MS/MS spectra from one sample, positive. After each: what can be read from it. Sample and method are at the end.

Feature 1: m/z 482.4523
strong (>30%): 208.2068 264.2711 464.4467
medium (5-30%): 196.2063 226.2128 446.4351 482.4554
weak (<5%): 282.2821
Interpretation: No confident match or formula. Retention 5.5 min.

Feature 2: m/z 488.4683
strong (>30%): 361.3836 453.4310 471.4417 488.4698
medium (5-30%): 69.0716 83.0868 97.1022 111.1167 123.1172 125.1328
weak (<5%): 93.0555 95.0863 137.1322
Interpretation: Ion C29H62NO4+, likely [M+NH4]+ of C29H58O4; structure open. (p = 0.99). Retention 5.5 min.
Assigned peaks: 488.4698 C29H62NO4+ (precursor) | 471.4417 C29H59O4+ (loss of NH3) | 453.4310 C29H57O3+ (loss of H2O + NH3) | 361.3836 C26H49+ | 137.1322 C10H17+ | 125.1328 C9H17+ | 123.1172 C9H15+ | 111.1167 C8H15+ | 97.1022 C7H13+ | 95.0863 C7H11+ | 93.0555 C3H9O3+

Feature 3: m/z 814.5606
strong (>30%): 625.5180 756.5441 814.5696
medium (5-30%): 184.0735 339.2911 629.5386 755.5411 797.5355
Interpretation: Fragments are those of a phosphatidylglycerol (or its isomer BMP). Mass fits PG 38:5, C44H77O10P, as [M+NH4]+. Only the total of carbons and double bonds is known. Retention 5.6 min.
Assigned peaks: 797.5355 C44H78O10P+ (loss of NH3) | 755.5411 C42H78NO8P+•

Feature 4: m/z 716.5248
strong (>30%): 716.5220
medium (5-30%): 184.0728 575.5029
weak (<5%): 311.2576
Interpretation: The ion is C39H75NO8P+. Likely class: Glycerophospholipids. (p = 0.96). Retention 5.6 min.
Assigned peaks: 716.5220 C39H75NO8P+ (precursor) | 575.5029 C37H67O4+ | 311.2576 C19H35O3+ | 184.0728 C5H15NO4P+

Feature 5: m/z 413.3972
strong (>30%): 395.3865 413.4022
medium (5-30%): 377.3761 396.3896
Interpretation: Best ion formula, uncertain: C26H53O3+. (p = 0.62). Retention 5.9 min.
Assigned peaks: 413.4022 C26H53O3+ (precursor) | 395.3865 C26H51O2+ (loss of H2O) | 377.3761 C26H49O+ (loss of 2 H2O)

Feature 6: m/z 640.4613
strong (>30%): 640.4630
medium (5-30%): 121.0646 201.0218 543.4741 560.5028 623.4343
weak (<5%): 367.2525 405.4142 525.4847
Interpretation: Ion C36H66NO6S+, likely [M+H]+ of C36H65NO6S; structure open. (p = 0.96). Retention 5.9 min.
Assigned peaks: 640.4630 C36H66NO6S+ (precursor) | 623.4343 C36H63O6S+ (loss of NH3) | 560.5028 C36H66NO3+ (loss of SO3) | 543.4741 C36H63O3+ (loss of H3NO3S) | 525.4847 C33H65O4+ | 367.2525 C18H39O5S+ | 201.0218 C8H9O4S+ | 121.0646 C8H9O+
Chance of each structure for C36H65NO6S [M+H]+: O=C(CCCCCCCCCCCCCCCCCCCCCCCCCCCO)NCCc1ccc(OS(=O)(=O)O)cc1 (in silico), p=20% | none of these, p=80%

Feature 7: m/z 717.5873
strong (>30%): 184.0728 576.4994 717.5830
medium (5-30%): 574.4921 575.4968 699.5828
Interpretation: Not annotated. Retention 5.9 min.

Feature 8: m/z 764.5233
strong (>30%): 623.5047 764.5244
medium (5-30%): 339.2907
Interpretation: Level 3: PE 38:6 | C43H74NO8P | [M+H]+. Sum composition; the individual chains are not resolved. Retention 6.1 min.
Assigned peaks: 764.5244 C43H75NO8P+ (precursor) | 623.5047 C41H67O4+ | 339.2907 C21H39O3+

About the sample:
Organism or sample type: Aedes albopictus
Study design: Aedes albopictus were reared under short-day (diapause-inducing) or long-day (diapause-averting) photoperiod. Eggs were snap-frozen 11 days after oviposition. The study compares metabolomic and lipidomic profiles of diapausing and non-diapausing eggs.
This injection: method: QTOF positive mode; material: eggs; time: 11 days post-oviposition; treatment: long day photoperiod (16h light:8h dark), non-diapause
Study: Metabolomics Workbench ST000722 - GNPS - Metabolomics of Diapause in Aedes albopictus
